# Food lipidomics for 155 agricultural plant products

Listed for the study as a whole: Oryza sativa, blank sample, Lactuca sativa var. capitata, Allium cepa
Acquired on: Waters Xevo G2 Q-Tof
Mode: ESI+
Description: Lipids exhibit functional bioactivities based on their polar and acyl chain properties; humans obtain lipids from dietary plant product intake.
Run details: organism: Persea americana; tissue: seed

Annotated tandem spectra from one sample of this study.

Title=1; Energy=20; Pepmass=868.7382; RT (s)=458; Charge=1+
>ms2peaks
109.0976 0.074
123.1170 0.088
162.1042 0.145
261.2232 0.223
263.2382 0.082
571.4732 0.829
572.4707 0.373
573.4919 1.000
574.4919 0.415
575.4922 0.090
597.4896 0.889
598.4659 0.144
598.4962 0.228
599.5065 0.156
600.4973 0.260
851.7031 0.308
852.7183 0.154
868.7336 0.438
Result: Composition C55H98NO6+; not identified further. Class: Glycerolipids.
Peaks:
- 868.7336 = C55H98NO6+ (precursor)
- 852.7183 = C55H96O6+•
- 600.4973 = C38H66NO4+
- 599.5065 = C39H67O4+
- 598.4962 = C39H66O4+•
- 597.4896 = C39H65O4+
- 574.4919 = C37H66O4+•
- 573.4919 = C37H65O4+
- 572.4707 = C36H62NO4+
- 571.4732 = C37H63O4+
- 263.2382 = C18H31O+
- 162.1042 = C11H14O+•
- 123.1170 = C9H15+

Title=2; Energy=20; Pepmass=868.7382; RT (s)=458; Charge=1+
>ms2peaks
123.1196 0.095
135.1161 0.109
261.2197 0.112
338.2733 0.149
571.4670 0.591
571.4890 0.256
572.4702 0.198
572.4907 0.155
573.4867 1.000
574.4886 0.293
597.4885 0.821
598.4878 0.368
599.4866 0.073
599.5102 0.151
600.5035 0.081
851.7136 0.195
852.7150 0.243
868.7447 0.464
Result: Lipid: TG 52:6 (C55H94O6, [M+NH4]+).
Peaks:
- 868.7447 = C55H98NO6+ (precursor)
- 852.7150 = C55H96O6+•
- 851.7136 = C55H95O6+ (NH3 lost)
- 597.4885 = C39H65O4+
- 573.4867 = C37H65O4+
- 572.4907 = C33H66NO6+
- 261.2197 = C18H29O+

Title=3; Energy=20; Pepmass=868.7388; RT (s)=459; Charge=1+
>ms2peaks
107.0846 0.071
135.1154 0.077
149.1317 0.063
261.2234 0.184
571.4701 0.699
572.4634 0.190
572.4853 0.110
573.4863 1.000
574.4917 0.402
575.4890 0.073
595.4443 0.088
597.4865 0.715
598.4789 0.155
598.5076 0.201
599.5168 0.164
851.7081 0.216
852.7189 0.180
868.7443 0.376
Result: Composition C55H98NO6+; not identified further. Class: Glycerolipids.
Peaks:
- 868.7443 = C55H98NO6+ (precursor)
- 852.7189 = C55H96O6+•
- 851.7081 = C55H95O6+ (NH3 lost)
- 598.5076 = C35H68NO6+
- 598.4789 = C38H64NO4+
- 597.4865 = C39H65O4+
- 573.4863 = C37H65O4+
- 572.4853 = C33H66NO6+
- 572.4634 = C36H62NO4+
- 571.4701 = C37H63O4+
- 149.1317 = C11H17+
- 107.0846 = C8H11+

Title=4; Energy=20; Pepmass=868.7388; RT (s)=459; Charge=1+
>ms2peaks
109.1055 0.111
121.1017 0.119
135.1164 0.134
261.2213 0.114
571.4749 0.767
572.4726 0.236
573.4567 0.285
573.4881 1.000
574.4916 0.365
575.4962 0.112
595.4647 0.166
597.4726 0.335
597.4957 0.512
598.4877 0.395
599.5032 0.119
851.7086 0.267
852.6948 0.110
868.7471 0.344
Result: Composition C55H98NO6+; not identified further. Class: Glycerolipids.
Peaks:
- 868.7471 = C55H98NO6+ (precursor)
- 851.7086 = C55H95O6+ (NH3 lost)
- 599.5032 = C39H67O4+
- 597.4726 = C38H63NO4+•
- 573.4881 = C37H65O4+
- 571.4749 = C37H63O4+
- 261.2213 = C18H29O+

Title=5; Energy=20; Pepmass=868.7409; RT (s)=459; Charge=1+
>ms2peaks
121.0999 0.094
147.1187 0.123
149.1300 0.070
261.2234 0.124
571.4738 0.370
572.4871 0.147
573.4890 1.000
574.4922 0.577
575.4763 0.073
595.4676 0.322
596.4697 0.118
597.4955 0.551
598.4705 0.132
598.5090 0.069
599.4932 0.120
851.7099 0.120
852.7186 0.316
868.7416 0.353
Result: Composition C55H98NO6+; not identified further. Class: Glycerolipids.
Peaks:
- 868.7416 = C55H98NO6+ (precursor)
- 852.7186 = C55H96O6+•
- 851.7099 = C55H95O6+ (NH3 lost)
- 599.4932 = C38H65NO4+•
- 574.4922 = C37H66O4+•
- 573.4890 = C37H65O4+
- 572.4871 = C33H66NO6+
- 571.4738 = C37H63O4+

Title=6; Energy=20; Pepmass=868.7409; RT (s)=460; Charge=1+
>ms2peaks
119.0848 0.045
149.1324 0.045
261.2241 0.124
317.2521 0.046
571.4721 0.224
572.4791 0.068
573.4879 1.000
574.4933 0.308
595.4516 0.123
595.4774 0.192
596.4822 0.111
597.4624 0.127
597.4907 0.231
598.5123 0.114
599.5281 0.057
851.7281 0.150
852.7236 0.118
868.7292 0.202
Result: Lipid: TG 52:6 (C55H94O6, [M+NH4]+).
Peaks:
- 868.7292 = C55H98NO6+ (precursor)
- 852.7236 = C55H96O6+•
- 597.4907 = C39H65O4+
- 596.4822 = C39H64O4+•
- 595.4774 = C35H65NO6+•
- 573.4879 = C37H65O4+
- 571.4721 = C37H63O4+
- 149.1324 = C11H17+
- 119.0848 = C9H11+

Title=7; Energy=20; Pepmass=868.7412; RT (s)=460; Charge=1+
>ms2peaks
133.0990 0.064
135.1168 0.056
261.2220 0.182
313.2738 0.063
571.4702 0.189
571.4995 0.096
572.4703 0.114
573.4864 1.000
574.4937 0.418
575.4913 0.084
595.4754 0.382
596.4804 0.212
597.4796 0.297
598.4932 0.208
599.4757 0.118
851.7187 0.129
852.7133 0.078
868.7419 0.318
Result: Level 3: TG 52:6 | C55H94O6 | [M+NH4]+. Only the total of carbons and double bonds is known.
Peaks:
- 868.7419 = C55H98NO6+ (precursor)
- 852.7133 = C54H94NO6+ (CH4 lost)
- 598.4932 = C39H66O4+•
- 596.4804 = C39H64O4+•
- 595.4754 = C39H63O4+
- 574.4937 = C37H66O4+•
- 573.4864 = C37H65O4+
- 572.4703 = C36H62NO4+
- 571.4702 = C37H63O4+
- 313.2738 = C19H37O3+
- 261.2220 = C18H29O+

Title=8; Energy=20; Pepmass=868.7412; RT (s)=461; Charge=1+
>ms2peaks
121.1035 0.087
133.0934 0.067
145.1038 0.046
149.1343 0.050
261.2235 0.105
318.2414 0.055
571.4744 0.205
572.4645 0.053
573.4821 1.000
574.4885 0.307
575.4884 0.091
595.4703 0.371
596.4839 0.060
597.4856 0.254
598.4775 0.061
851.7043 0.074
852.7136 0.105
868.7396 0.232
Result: [M+NH4]+ of TG 52:6, C55H94O6 (rule-based lipid annotation).
Peaks:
- 868.7396 = C55H98NO6+ (precursor)
- 852.7136 = C54H94NO6+ (CH4 lost)
- 597.4856 = C39H65O4+
- 595.4703 = C39H63O4+
- 572.4645 = C36H62NO4+
- 571.4744 = C37H63O4+
- 318.2414 = C20H32NO2+

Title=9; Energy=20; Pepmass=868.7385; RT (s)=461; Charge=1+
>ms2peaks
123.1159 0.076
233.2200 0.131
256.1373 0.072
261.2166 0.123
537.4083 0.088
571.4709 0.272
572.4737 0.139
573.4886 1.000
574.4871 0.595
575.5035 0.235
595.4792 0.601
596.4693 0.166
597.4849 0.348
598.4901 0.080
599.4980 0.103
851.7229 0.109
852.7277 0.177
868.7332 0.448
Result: Composition C55H98NO6+; not identified further. Class: Glycerolipids.
Peaks:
- 868.7332 = C55H98NO6+ (precursor)
- 597.4849 = C39H65O4+
- 596.4693 = C38H62NO4+
- 595.4792 = C35H65NO6+•
- 575.5035 = C37H67O4+
- 574.4871 = C36H64NO4+
- 573.4886 = C37H65O4+
- 571.4709 = C37H63O4+
- 123.1159 = C9H15+

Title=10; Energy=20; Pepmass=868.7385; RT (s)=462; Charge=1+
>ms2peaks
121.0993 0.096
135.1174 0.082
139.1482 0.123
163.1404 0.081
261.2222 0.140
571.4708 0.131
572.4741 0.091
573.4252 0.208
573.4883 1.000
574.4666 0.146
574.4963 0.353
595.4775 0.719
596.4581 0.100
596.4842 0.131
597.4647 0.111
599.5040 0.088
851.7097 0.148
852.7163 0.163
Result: Composition C55H98NO6+; not identified further. Class: Glycerolipids.
Peaks:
- 852.7163 = C55H96O6+•
- 851.7097 = C55H95O6+ (NH3 lost)
- 599.5040 = C39H67O4+
- 596.4842 = C39H64O4+•
- 595.4775 = C35H65NO6+•
- 574.4963 = C37H66O4+•
- 573.4883 = C37H65O4+
- 571.4708 = C37H63O4+
- 261.2222 = C18H29O+
- 139.1482 = C10H19+

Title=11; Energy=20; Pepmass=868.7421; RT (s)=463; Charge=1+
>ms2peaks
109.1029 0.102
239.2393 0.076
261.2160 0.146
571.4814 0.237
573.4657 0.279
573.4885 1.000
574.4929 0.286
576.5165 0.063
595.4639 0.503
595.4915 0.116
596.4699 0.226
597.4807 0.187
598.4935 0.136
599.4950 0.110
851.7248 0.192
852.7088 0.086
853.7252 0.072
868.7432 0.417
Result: Composition C55H98NO6+; not identified further. Class: Glycerolipids.
Peaks:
- 868.7432 = C55H98NO6+ (precursor)
- 852.7088 = C54H94NO6+ (CH4 lost)
- 599.4950 = C38H65NO4+•
- 598.4935 = C39H66O4+•
- 595.4915 = C36H67O6+
- 573.4885 = C37H65O4+

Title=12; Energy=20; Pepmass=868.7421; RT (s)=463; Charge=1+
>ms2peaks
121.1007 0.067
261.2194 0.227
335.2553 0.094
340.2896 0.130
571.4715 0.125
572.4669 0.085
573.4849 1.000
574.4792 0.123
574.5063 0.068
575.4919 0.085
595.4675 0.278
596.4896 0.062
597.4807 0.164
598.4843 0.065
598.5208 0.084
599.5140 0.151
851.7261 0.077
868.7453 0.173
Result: triacylglycerol; TG 52:6; C55H94O6; [M+NH4]+.
Peaks:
- 868.7453 = C55H98NO6+ (precursor)
- 598.5208 = C39H68NO3+
- 596.4896 = C35H66NO6+
- 574.5063 = C33H68NO6+
- 574.4792 = C36H64NO4+
- 573.4849 = C37H65O4+
- 572.4669 = C36H62NO4+
- 571.4715 = C37H63O4+

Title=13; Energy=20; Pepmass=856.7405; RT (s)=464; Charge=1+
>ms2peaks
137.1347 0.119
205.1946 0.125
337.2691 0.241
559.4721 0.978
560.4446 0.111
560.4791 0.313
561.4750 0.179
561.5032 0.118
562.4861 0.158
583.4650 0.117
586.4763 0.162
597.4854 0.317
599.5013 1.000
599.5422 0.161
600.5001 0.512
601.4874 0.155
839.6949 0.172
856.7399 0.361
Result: Composition C54H98NO6+; not identified further. Class: Glycerolipids.
Peaks:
- 856.7399 = C54H98NO6+ (precursor)
- 600.5001 = C38H66NO4+
- 599.5422 = C40H71O3+
- 599.5013 = C39H67O4+
- 597.4854 = C39H65O4+
- 562.4861 = C35H64NO4+
- 561.4750 = C35H63NO4+•
- 560.4791 = C36H64O4+•
- 560.4446 = C35H60O5+•
- 559.4721 = C36H63O4+
- 205.1946 = C15H25+

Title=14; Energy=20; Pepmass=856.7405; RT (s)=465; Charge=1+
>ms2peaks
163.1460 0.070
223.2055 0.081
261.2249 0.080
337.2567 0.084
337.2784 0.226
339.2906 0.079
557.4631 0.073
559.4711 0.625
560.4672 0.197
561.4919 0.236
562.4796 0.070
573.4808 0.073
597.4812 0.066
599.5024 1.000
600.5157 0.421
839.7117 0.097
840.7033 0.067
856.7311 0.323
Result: Composition C54H98NO6+; not identified further. Class: Glycerolipids.
Peaks:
- 856.7311 = C54H98NO6+ (precursor)
- 840.7033 = C53H94NO6+ (CH4 lost)
- 839.7117 = C54H95O6+ (NH3 lost)
- 600.5157 = C35H70NO6+
- 599.5024 = C39H67O4+
- 562.4796 = C35H64NO4+
- 560.4672 = C35H62NO4+
- 559.4711 = C36H63O4+
- 339.2906 = C21H39O3+
- 337.2784 = C24H35N+•
- 337.2567 = C17H37O6+
- 223.2055 = C15H27O+

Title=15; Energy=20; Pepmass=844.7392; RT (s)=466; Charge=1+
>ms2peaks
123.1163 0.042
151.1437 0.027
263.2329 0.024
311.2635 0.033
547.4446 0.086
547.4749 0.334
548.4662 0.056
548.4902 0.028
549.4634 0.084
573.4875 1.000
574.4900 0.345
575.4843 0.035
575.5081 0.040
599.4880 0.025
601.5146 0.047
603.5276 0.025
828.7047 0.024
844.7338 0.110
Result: Level 3: TG 50:4 | C53H94O6 | [M+NH4]+. Sum composition; the individual chains are not resolved.
Peaks:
- 844.7338 = C53H98NO6+ (precursor)
- 573.4875 = C37H65O4+
- 548.4662 = C34H62NO4+
- 547.4749 = C35H63O4+
- 123.1163 = C9H15+

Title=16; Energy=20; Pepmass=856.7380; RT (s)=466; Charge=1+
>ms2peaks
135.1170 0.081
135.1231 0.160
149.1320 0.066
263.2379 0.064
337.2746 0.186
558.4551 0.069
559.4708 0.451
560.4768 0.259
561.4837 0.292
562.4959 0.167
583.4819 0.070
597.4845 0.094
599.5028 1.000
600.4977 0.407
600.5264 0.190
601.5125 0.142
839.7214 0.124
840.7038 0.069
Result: Composition C54H98NO6+; not identified further. Class: Glycerolipids.
Peaks:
- 840.7038 = C53H94NO6+ (CH4 lost)
- 600.4977 = C38H66NO4+
- 599.5028 = C39H67O4+
- 597.4845 = C39H65O4+
- 562.4959 = C36H66O4+•
- 560.4768 = C36H64O4+•
- 559.4708 = C36H63O4+
- 558.4551 = C35H60NO4+
- 337.2746 = C21H37O3+
- 263.2379 = C18H31O+
- 149.1320 = C11H17+

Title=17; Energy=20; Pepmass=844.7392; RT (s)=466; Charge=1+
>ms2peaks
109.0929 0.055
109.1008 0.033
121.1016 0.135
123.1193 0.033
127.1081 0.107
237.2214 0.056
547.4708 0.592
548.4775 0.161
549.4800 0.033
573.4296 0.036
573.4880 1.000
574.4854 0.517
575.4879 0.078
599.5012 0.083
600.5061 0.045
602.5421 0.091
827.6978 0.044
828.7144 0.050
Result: Composition C53H98NO6+; not identified further. Class: Glycerolipids.
Peaks:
- 599.5012 = C39H67O4+
- 574.4854 = C36H64NO4+
- 573.4880 = C37H65O4+
- 548.4775 = C35H64O4+•
- 547.4708 = C35H63O4+
- 237.2214 = C16H29O+

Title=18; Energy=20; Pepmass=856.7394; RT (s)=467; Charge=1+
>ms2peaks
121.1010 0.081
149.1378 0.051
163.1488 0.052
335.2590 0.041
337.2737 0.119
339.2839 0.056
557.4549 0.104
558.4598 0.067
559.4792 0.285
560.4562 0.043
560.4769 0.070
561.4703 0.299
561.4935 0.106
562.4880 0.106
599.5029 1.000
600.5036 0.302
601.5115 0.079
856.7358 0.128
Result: Composition C54H98NO6+; not identified further. Class: Glycerolipids.
Peaks:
- 856.7358 = C54H98NO6+ (precursor)
- 599.5029 = C39H67O4+
- 557.4549 = C36H61O4+
- 337.2737 = C21H37O3+
- 335.2590 = C21H35O3+
- 163.1488 = C12H19+

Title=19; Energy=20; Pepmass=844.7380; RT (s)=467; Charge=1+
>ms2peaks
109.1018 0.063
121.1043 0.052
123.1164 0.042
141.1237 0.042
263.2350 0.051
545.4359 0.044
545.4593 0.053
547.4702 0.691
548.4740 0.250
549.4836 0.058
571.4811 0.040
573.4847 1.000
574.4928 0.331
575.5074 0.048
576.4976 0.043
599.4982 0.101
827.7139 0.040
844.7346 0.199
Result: triacylglycerol; TG 50:4; C53H94O6; [M+NH4]+.
Peaks:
- 844.7346 = C53H98NO6+ (precursor)
- 575.5074 = C37H67O4+
- 574.4928 = C37H66O4+•
- 573.4847 = C37H65O4+
- 547.4702 = C35H63O4+
- 545.4593 = C35H61O4+
- 123.1164 = C9H15+
- 109.1018 = C8H13+

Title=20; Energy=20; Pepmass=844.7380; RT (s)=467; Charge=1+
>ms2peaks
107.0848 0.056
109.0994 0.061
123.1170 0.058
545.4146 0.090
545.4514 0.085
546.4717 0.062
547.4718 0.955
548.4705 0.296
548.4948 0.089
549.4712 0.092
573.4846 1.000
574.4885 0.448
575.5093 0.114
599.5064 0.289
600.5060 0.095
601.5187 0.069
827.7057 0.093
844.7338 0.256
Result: Composition C53H98NO6+; not identified further. Class: Glycerolipids.
Peaks:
- 844.7338 = C53H98NO6+ (precursor)
- 601.5187 = C39H69O4+
- 599.5064 = C39H67O4+
- 573.4846 = C37H65O4+
- 548.4705 = C34H62NO4+
- 547.4718 = C35H63O4+
- 546.4717 = C31H64NO6+
- 123.1170 = C9H15+
- 107.0848 = C8H11+
